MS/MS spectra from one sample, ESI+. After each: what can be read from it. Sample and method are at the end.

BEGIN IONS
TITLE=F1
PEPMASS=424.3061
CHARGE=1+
67.054 4 C5H7+
81.070 9 C6H9+
91.054 4
93.070 7 C7H9+
95.085 8 C7H11+
105.070 6 C8H9+
107.086 10 C8H11+
109.101 4
119.086 7 C9H11+
121.101 6 C9H13+
145.102 6 C11H13+
147.117 4 C11H15+
157.101 5 C12H13+
159.117 7 C12H15+
165.091 5
185.133 5 C14H17+
211.148 5 C16H19+
335.238 11 C24H31O+ loss of H11NO4
353.248 35 C24H33O2+ loss of H9NO3
371.258 100 C24H35O3+ loss of 2 H2O + NH3
389.267 6
424.306 15 precursor
END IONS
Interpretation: [M+NH4]+ of C24H38O5. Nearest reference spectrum 3-Dehydrocholic acid, CC(CCC(=O)O)C1CCC2C3C(O)CC4CC(=O)CCC4(C)C3CC(O)C12C; the fit is partial, so an isomer is as likely. Belongs to Lipids and lipid-like molecules / Steroids and steroid derivatives. It comes off at 380 s.

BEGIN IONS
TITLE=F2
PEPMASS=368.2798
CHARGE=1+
60.081 12
67.054 14 C5H7+
69.070 10 C5H9+
81.070 21 C6H9+
85.028 100 C4H5O2+
93.070 15 C7H9+
95.086 15 C7H11+
105.070 11 C8H9+
107.086 21 C8H11+
109.101 16 C8H13+
119.085 11 C9H11+
121.101 11 C9H13+
133.102 13 C10H13+
159.117 12 C12H15+
165.091 9 C10H13O2+
269.226 37 C20H29+ loss of CH9NO4
275.200 16 C18H27O2+ loss of C3H11NO2
297.225 10
315.231 38 C21H31O2+ loss of 2 H2O + NH3
333.243 57 C21H33O3+ loss of H2O + NH3
351.254 9 C21H35O4+ loss of NH3
368.279 61 precursor
END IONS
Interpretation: Ion formula C21H38NO4+; adduct and structure open. (p = 1.00). It comes off at 373 s.

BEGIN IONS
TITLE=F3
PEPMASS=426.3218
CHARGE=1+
81.070 9 C6H9+
93.070 8 C7H9+
95.086 10 C7H11+
105.070 9 C8H9+
107.086 10 C8H11+
109.101 5 C8H13+
119.086 11 C9H11+
121.101 5 C9H13+
133.101 8 C10H13+
145.101 12 C11H13+
147.117 7 C11H15+
157.101 6 C12H13+
159.117 10 C12H15+
161.133 6 C12H17+
171.117 5 C13H15+
185.133 5 C14H17+
199.148 8 C15H19+
213.164 10 C16H21+
245.154 5
337.252 7 C24H33O+ loss of H11NO4
355.263 100 C24H35O2+ loss of H9NO3
373.273 54 C24H37O3+ loss of 2 H2O + NH3
END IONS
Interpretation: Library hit: cholic acid; C24H40O5; [M+NH4]+; CC(CCC(=O)O)C1CCC2C3C(O)CC4CC(O)CCC4(C)C3CC(O)C12C. Compound class: Steroids and steroid derivatives. It comes off at 377 s.

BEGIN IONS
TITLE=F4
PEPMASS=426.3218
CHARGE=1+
81.070 7 C6H9+
93.070 8 C7H9+
95.086 8 C7H11+
105.070 9 C8H9+
107.086 10 C8H11+
119.086 9 C9H11+
121.102 6 C9H13+
131.086 6 C10H11+
133.101 9 C10H13+
145.101 11 C11H13+
147.117 8 C11H15+
157.101 6 C12H13+
159.117 10 C12H15+
185.132 6 C14H17+
199.149 7 C15H19+
213.164 9 C16H21+
227.179 6 C17H23+
239.180 6
245.154 5
337.253 7 C24H33O+ loss of H11NO4
355.263 100 C24H35O2+ loss of H9NO3
373.274 54 C24H37O3+ loss of 2 H2O + NH3
END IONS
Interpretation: [M+NH4]+ of cholic acid (C24H40O5); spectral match. C1(C(C)CCC(=O)O)CCC2C3C(O)CC4CC(O)CCC4(C)C3CC(O)C12C. It comes off at 373 s.

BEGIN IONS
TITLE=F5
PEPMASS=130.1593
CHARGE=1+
57.070 8 C4H9+ loss of C4H11N
74.024 10
74.096 8 C4H12N+ loss of C4H8
77.999 3
84.045 2
84.081 7
85.065 2
86.096 2 C5H12N+ loss of C3H8
87.004 11
88.112 57 C5H14N+ loss of C3H6
113.964 2
130.159 100 precursor
END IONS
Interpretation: Ion formula C8H20N+; adduct and structure open. Likely class: Organonitrogen compounds. (p = 1.00). It comes off at 375 s.

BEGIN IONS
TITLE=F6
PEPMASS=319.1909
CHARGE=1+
55.055 8 C4H7+
67.054 7 C5H7+
69.070 6 C5H9+
81.070 8 C6H9+
93.070 9 C7H9+
97.101 5 C7H13+
105.070 5 C8H9+
107.086 8 C8H11+
109.101 9 C8H13+
119.086 5 C9H11+
121.101 7 C9H13+
125.096 6 C8H13O+
137.096 12 C9H13O+
149.096 14 C10H13O+
165.091 100 C10H13O2+
177.091 11 C11H13O2+
189.091 10 C12H13O2+
203.107 31 C13H15O2+
273.151 5
283.169 20 C19H23O2+ loss of 2 H2O
301.180 33 C19H25O3+ loss of H2O
319.191 16 precursor
END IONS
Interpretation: Ion formula C19H27O4+; adduct and structure open. (p = 1.00). It comes off at 377 s.

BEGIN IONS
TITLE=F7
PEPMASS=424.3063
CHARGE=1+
67.054 5 C5H7+
69.070 6
81.070 9 C6H9+
93.070 5 C7H9+
95.086 6 C7H11+
105.070 7 C8H9+
107.086 9 C8H11+
119.086 8 C9H11+
121.101 5 C9H13+
131.086 5 C10H11+
133.101 5 C10H13+
145.102 7 C11H13+
157.101 5 C12H13+
159.117 7 C12H15+
171.117 6 C13H15+
197.133 6 C15H17+
335.237 8 C24H31O+ loss of H11NO4
353.248 32 C24H33O2+ loss of H9NO3
371.212 6
371.258 100 C24H35O3+ loss of 2 H2O + NH3
389.269 9
424.305 15 precursor
END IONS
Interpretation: C24H38O5, [M+NH4]+: 3-Dehydrocholic acid or an isomer (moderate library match). CC(CCC(=O)O)C1CCC2C3C(O)CC4CC(=O)CCC4(C)C3CC(O)C12C. Belongs to Lipids and lipid-like molecules > Steroids and steroid derivatives. It comes off at 376 s.

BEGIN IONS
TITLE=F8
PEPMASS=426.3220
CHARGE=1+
81.070 7 C6H9+
93.070 6 C7H9+
95.086 8 C7H11+
105.070 10 C8H9+
107.086 10 C8H11+
119.086 10 C9H11+
121.101 5 C9H13+
131.086 5 C10H11+
133.101 6 C10H13+
145.101 10 C11H13+
147.117 8 C11H15+
157.101 5 C12H13+
159.117 10 C12H15+
161.133 5 C12H17+
185.133 7 C14H17+
199.148 7 C15H19+
213.164 9 C16H21+
227.179 4 C17H23+
245.153 5
337.252 6 C24H33O+ loss of H11NO4
355.263 100 C24H35O2+ loss of H9NO3
373.273 49 C24H37O3+ loss of 2 H2O + NH3
END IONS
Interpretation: Level 2: cholic acid | C24H40O5 | [M+NH4]+ | OC1CC2CC(O)CCC2(C)C2CC(O)C3(C)C(C(C)CCC(=O)O)CCC3C12. Belongs to Steroids and steroid derivatives. It comes off at 381 s.

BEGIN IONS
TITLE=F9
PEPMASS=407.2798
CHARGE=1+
67.054 37 C5H7+
81.070 52 C6H9+
91.054 28 C7H7+
93.070 65 C7H9+
95.086 84 C7H11+
105.070 38 C8H9+
107.086 41 C8H11+
109.101 27 C8H13+
119.085 35 C9H11+
121.101 36 C9H13+
133.101 23 C10H13+
135.117 20 C10H15+
145.101 20 C11H13+
149.096 28 C10H13O+
157.101 20 C12H13+
159.117 23 C12H15+
335.237 37 C24H31O+ loss of H8O4
343.262 27 C23H35O2+ loss of CH2O2 + H2O
353.247 100 C24H33O2+ loss of 3 H2O
371.257 42 C24H35O3+ loss of 2 H2O
389.269 23 C24H37O4+ loss of H2O
407.279 95 precursor
END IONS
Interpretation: C24H39O5+; most likely C24H38O5 as [M+H]+. No structure assigned. (p = 0.95). It comes off at 374 s.
Chance of each structure for C24H38O5 [M+H]+: CC(CCC(=O)O)C1CCC2C3C(=O)C(O)C4CC(O)CCC4(C)C3CCC12C: 14% | 3alpha,12beta-Dihydroxy-11-oxo-5beta-cholan-24-oic Acid, CC(CCC(=O)O)C1CCC2C3CCC4CC(O)CCC4(C)C3C(=O)C(O)C12C: 6% | 7-Ketodeoxycholic acid, CC(CCC(=O)O)C1CCC2C3C(=O)CC4CC(O)CCC4(C)C3CC(O)C12C: 4% | CC(CCC(=O)O)C1CCC2C3CCC4CC(O)CCC4(C)C3CC(=O)OC12C: 4% | something else: 72%

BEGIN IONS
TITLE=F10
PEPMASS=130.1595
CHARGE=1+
57.070 7 C4H9+ loss of C4H11N
74.024 7
74.096 9 C4H12N+ loss of C4H8
77.999 3
84.044 2
84.081 5
85.065 2
86.096 1
87.004 14
88.112 53 C5H14N+ loss of C3H6
96.009 1
113.964 2
130.159 100 precursor
END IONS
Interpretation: Ion formula C8H20N+; adduct and structure open. Likely class: Organonitrogen compounds. (p = 1.00). It comes off at 382 s.

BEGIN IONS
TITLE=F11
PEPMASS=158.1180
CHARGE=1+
56.050 46 C3H6N+
57.070 3
69.070 23 C5H9+ loss of C3H7NO2
70.065 9 C4H8N+ loss of C4H8O2
83.086 3
86.096 42 C5H12N+ loss of C3H4O2
102.055 22 C4H8NO2+ loss of C4H8
102.091 7 C5H12NO+ loss of C3H4O
112.112 100 C7H14N+ loss of CH2O2
130.123 7 C7H16NO+ loss of CO
158.118 13 precursor
END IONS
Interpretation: C8H16NO2+; most likely C8H15NO2 as [M+H]+. No structure assigned. (p = 0.87). It comes off at 385 s.
Chance of each structure for C8H15NO2 [M+H]+: 2-(ethenylamino)-4-methylpentanoic acid, C=CNC(CC(C)C)C(=O)O: 13% | 2-methyl-4-(2-methylpropyl)-1,3-oxazolidin-5-one, CC(C)CC1NC(C)OC1=O: 4% | something else: 83%

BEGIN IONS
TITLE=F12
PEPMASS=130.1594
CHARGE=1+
57.070 7 C4H9+ loss of C4H11N
74.024 8
74.097 7 C4H12N+ loss of C4H8
77.999 3
84.044 2
84.081 7
85.065 2
86.096 2
87.004 13
88.112 58 C5H14N+ loss of C3H6
113.964 2
130.159 100 precursor
END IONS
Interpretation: Ion formula C8H20N+; adduct and structure open. Likely class: Organonitrogen compounds. (p = 1.00). It comes off at 379 s.

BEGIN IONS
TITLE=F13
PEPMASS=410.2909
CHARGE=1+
55.055 4 C4H7+
60.081 14 C3H10N+
67.054 25 C5H7+
69.070 4 C5H9+
71.086 5 C5H11+
79.054 11 C6H7+
81.070 12 C6H9+
85.028 12 C4H5O2+
91.054 28 C7H7+
93.070 16 C7H9+
95.086 14 C7H11+
105.070 10 C8H9+
107.086 8 C8H11+
109.101 12 C8H13+
119.086 30 C9H11+
121.102 5 C9H13+
133.101 18 C10H13+
144.102 5 C7H14NO2+
147.117 5 C11H15+
163.148 4 C12H19+
189.164 20 C14H21+
410.290 100 precursor
END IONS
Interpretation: Ion formula C23H40NO5+; adduct and structure open. (p = 0.98). It comes off at 382 s.

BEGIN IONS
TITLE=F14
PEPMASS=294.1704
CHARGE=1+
55.054 8 C4H7+
57.034 7 C3H5O+
58.065 6
81.070 9 C6H9+
93.070 13 C7H9+
151.075 6 C9H11O2+
165.091 21 C10H13O2+
175.076 5 C11H11O2+
175.112 9 C12H15O+
187.111 6 C13H15O+
189.091 18 C12H13O2+
189.128 10 C13H17O+
203.107 7 C13H15O2+ loss of C3H9NO2
213.129 9
215.107 11 C14H15O2+ loss of C2H9NO2
216.115 6
217.123 9 C14H17O2+ loss of C2H7NO2
226.099 11 C15H14O2+•
231.138 58 C15H19O2+ loss of CH5NO2
241.122 24 C16H17O2+ loss of 2 H2O + NH3
259.132 46 C16H19O3+ loss of H2O + NH3
277.143 100 C16H21O4+ loss of NH3
END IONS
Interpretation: Ion formula C16H24NO4+; adduct and structure open. (p = 1.00). It comes off at 378 s.

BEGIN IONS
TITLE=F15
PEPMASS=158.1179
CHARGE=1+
56.050 46 C3H6N+
57.070 19 C4H9+
69.070 19 C5H9+ loss of C3H7NO2
70.065 10 C4H8N+ loss of C4H8O2
83.086 2
86.096 45 C5H12N+ loss of C3H4O2
102.055 24 C4H8NO2+ loss of C4H8
102.091 39 C5H12NO+ loss of C3H4O
112.112 100 C7H14N+ loss of CH2O2
130.123 7 C7H16NO+ loss of CO
158.118 16 precursor
END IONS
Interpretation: C8H16NO2+; most likely C8H15NO2 as [M+H]+. No structure assigned. (p = 0.86). It comes off at 377 s.
Chance of each structure for C8H15NO2 [M+H]+: 2-(ethenylamino)-4-methylpentanoic acid, C=CNC(CC(C)C)C(=O)O: 13% | 2-methyl-4-(2-methylpropyl)-1,3-oxazolidin-5-one, CC(C)CC1NC(C)OC1=O: 4% | something else: 83%

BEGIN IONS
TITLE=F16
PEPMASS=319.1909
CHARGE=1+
55.055 7 C4H7+
67.054 4 C5H7+
81.070 5 C6H9+
93.070 8 C7H9+
97.101 4 C7H13+
107.086 7 C8H11+
109.101 7 C8H13+
119.086 5 C9H11+
121.101 5 C9H13+
125.096 6 C8H13O+
137.096 13 C9H13O+
149.096 16 C10H13O+
165.091 100 C10H13O2+
177.091 10 C11H13O2+
189.091 10 C12H13O2+
191.106 5 C12H15O2+
203.107 31 C13H15O2+
205.122 5 C13H17O2+
273.149 4 C17H21O3+ loss of C2H6O
283.169 21 C19H23O2+ loss of 2 H2O
301.180 33 C19H25O3+ loss of H2O
319.191 14 precursor
END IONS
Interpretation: Ion formula C19H27O4+; adduct and structure open. (p = 1.00). It comes off at 374 s.

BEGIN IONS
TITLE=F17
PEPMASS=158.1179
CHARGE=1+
55.055 2
56.050 42 C3H6N+
57.070 5 C4H9+
69.070 20 C5H9+ loss of C3H7NO2
70.065 10 C4H8N+ loss of C4H8O2
86.097 40 C5H12N+ loss of C3H4O2
102.055 21 C4H8NO2+ loss of C4H8
102.092 10 C5H12NO+ loss of C3H4O
112.112 100 C7H14N+ loss of CH2O2
130.123 7 C7H16NO+ loss of CO
158.118 14 precursor
END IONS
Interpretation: C8H16NO2+; most likely C8H15NO2 as [M+H]+. No structure assigned. (p = 0.87). It comes off at 381 s.
Chance of each structure for C8H15NO2 [M+H]+: 2-(ethenylamino)-4-methylpentanoic acid, C=CNC(CC(C)C)C(=O)O: 13% | 2-methyl-4-(2-methylpropyl)-1,3-oxazolidin-5-one, CC(C)CC1NC(C)OC1=O: 4% | something else: 83%

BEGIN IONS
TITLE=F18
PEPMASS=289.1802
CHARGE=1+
57.034 79 C3H5O+
85.065 16 C5H9O+
95.086 13 C7H11+
105.070 15 C8H9+
107.086 13 C8H11+
113.096 29 C7H13O+
119.085 13 C9H11+
135.080 14 C9H11O+
137.096 39 C9H13O+
149.096 29 C10H13O+
151.075 18 C9H11O2+
165.091 90 C10H13O2+
174.104 13 C12H14O+•
189.091 18 C12H13O2+
189.128 33 C13H17O+
191.107 26 C12H15O2+ loss of C6H10O
199.112 17 C14H15O+ loss of C4H10O2
202.099 25 C13H14O2+•
205.122 28 C13H17O2+ loss of C5H8O
217.122 100 C14H17O2+ loss of C4H8O
271.169 39 C18H23O2+ loss of H2O
289.179 46 precursor
END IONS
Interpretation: Ion formula C18H25O3+; adduct and structure open. (p = 0.99). It comes off at 383 s.

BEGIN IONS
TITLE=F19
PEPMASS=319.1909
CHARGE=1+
55.055 7 C4H7+
67.054 5 C5H7+
69.070 5 C5H9+
93.070 10 C7H9+
97.101 4 C7H13+
107.086 6 C8H11+
109.101 8 C8H13+
119.086 5 C9H11+
121.101 4 C9H13+
125.096 6 C8H13O+
137.096 14 C9H13O+
149.096 16 C10H13O+
165.091 100 C10H13O2+
175.112 5 C12H15O+
177.091 11 C11H13O2+
189.091 9 C12H13O2+
191.107 5 C12H15O2+
203.107 30 C13H15O2+
255.174 4 C18H23O+ loss of CH2O2 + H2O
283.169 21 C19H23O2+ loss of 2 H2O
301.180 32 C19H25O3+ loss of H2O
319.190 13 precursor
END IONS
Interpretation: Ion formula C19H27O4+; adduct and structure open. (p = 1.00). It comes off at 382 s.

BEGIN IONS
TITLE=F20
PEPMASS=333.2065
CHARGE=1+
55.055 16 C4H7+
67.054 16 C5H7+
69.070 15 C5H9+
81.070 26 C6H9+
93.070 21 C7H9+
95.086 20 C7H11+
105.070 14 C8H9+
107.086 17 C8H11+
109.102 16 C8H13+
121.101 14 C9H13+
137.096 14 C9H13O+
149.096 25 C10H13O+
163.111 13 C11H15O+
165.091 100 C10H13O2+
175.112 14 C12H15O+
177.091 18 C11H13O2+
189.092 17 C12H13O2+
203.107 74 C13H15O2+
205.124 15 C13H17O2+
297.184 27 C20H25O2+ loss of 2 H2O
315.195 47 C20H27O3+ loss of H2O
333.206 34 precursor
END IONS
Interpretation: Ion formula C20H29O4+; adduct and structure open. (p = 1.00). It comes off at 385 s.

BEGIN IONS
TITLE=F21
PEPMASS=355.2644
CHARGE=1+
55.055 10 C4H7+
67.054 10 C5H7+
79.054 14 C6H7+
81.070 18 C6H9+
85.065 7 C5H9O+
93.070 15 C7H9+
95.085 18 C7H11+
105.070 25 C8H9+
107.086 19 C8H11+
117.070 7 C9H9+
119.086 18 C9H11+
121.102 11 C9H13+
131.086 13 C10H11+
133.101 19 C10H13+
143.086 8 C11H11+
145.101 19 C11H13+
157.101 7 C12H13+
159.117 13 C12H15+
171.117 7 C13H15+
199.148 7 C15H19+
213.164 15 C16H21+
355.263 100 precursor
END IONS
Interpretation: Ion formula C24H35O2+; adduct and structure open. Likely class: Steroids and steroid derivatives. Possibly formed in the source. (p = 1.00). It comes off at 373 s.

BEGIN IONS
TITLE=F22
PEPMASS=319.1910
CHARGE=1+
55.054 10 C4H7+
67.054 12 C5H7+
69.070 9 C5H9+
79.054 8 C6H7+
81.070 9 C6H9+
91.054 6 C7H7+
93.070 12 C7H9+
95.086 7 C7H11+
107.086 9 C8H11+
109.101 12 C8H13+
119.085 8 C9H11+
137.096 15 C9H13O+
149.096 14 C10H13O+
165.091 100 C10H13O2+
177.091 10 C11H13O2+
189.091 9 C12H13O2+
191.107 7 C12H15O2+
203.107 28 C13H15O2+
205.122 7 C13H17O2+
283.170 25 C19H23O2+ loss of 2 H2O
301.181 34 C19H25O3+ loss of H2O
319.191 20 precursor
END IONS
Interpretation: Ion formula C19H27O4+; adduct and structure open. (p = 1.00). It comes off at 385 s.

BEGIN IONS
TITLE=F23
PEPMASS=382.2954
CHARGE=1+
55.054 5 C4H7+
60.081 18 C3H10N+
67.054 8 C5H7+
69.070 67 C5H9+
81.070 15 C6H9+
83.086 7 C6H11+
85.028 100 C4H5O2+
93.070 5 C7H9+
95.086 9 C7H11+
105.070 5 C8H9+
107.086 7 C8H11+
109.101 16 C8H13+
123.117 5 C9H15+
135.117 6 C10H15+
165.091 16 C10H13O2+
203.107 5 C13H15O2+
239.204 4
300.753 4
301.180 12
301.757 4
319.191 28
382.295 95 precursor
END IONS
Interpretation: Ion formula C22H40NO4+; adduct and structure open. (p = 1.00). It comes off at 379 s.

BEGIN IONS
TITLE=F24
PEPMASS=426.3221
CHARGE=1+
81.070 8 C6H9+
93.070 7 C7H9+
95.086 9 C7H11+
105.070 7 C8H9+
107.086 10 C8H11+
109.101 5 C8H13+
119.086 9 C9H11+
121.101 5 C9H13+
131.086 5 C10H11+
133.101 7 C10H13+
145.101 10 C11H13+
147.117 7 C11H15+
157.101 5 C12H13+
159.117 10 C12H15+
161.133 5 C12H17+
199.149 6 C15H19+
213.164 9 C16H21+
227.179 5 C17H23+
245.154 5
337.252 6 C24H33O+ loss of H11NO4
355.263 100 C24H35O2+ loss of H9NO3
373.273 52 C24H37O3+ loss of 2 H2O + NH3
END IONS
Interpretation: Putatively cholic acid (C24H40O5, [M+NH4]+): C1(C(C)CCC(=O)O)CCC2C3C(O)CC4CC(O)CCC4(C)C3CC(O)C12C. Compound class: Steroids and steroid derivatives. It comes off at 384 s.

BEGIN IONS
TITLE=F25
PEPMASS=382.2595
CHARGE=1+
55.055 11 C4H7+
57.070 6 C4H9+
60.081 14 C3H10N+
67.054 11 C5H7+
69.070 29 C5H9+
81.070 9 C6H9+
85.029 100 C4H5O2+
93.070 6 C7H9+
95.086 9 C7H11+
107.077 5
107.085 5 C8H11+
109.101 15 C8H13+
145.928 5
149.096 9 C10H13O+
165.091 33 C10H13O2+
177.092 6 C11H13O2+
203.107 10 C13H15O2+
283.171 8 C19H23O2+ loss of C2H13NO3
301.181 25 C19H25O3+ loss of C2H11NO2
319.190 54 C19H27O4+ loss of C2H9NO
323.221 6 C19H31O4+ loss of C2H5NO
347.398 6
END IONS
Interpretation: [M+H]+ of CAR 14:3;O, C21H35NO5 (rule-based lipid annotation). It comes off at 382 s.

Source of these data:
Organism: Mus musculus
Acquired on: Q Exactive
Project: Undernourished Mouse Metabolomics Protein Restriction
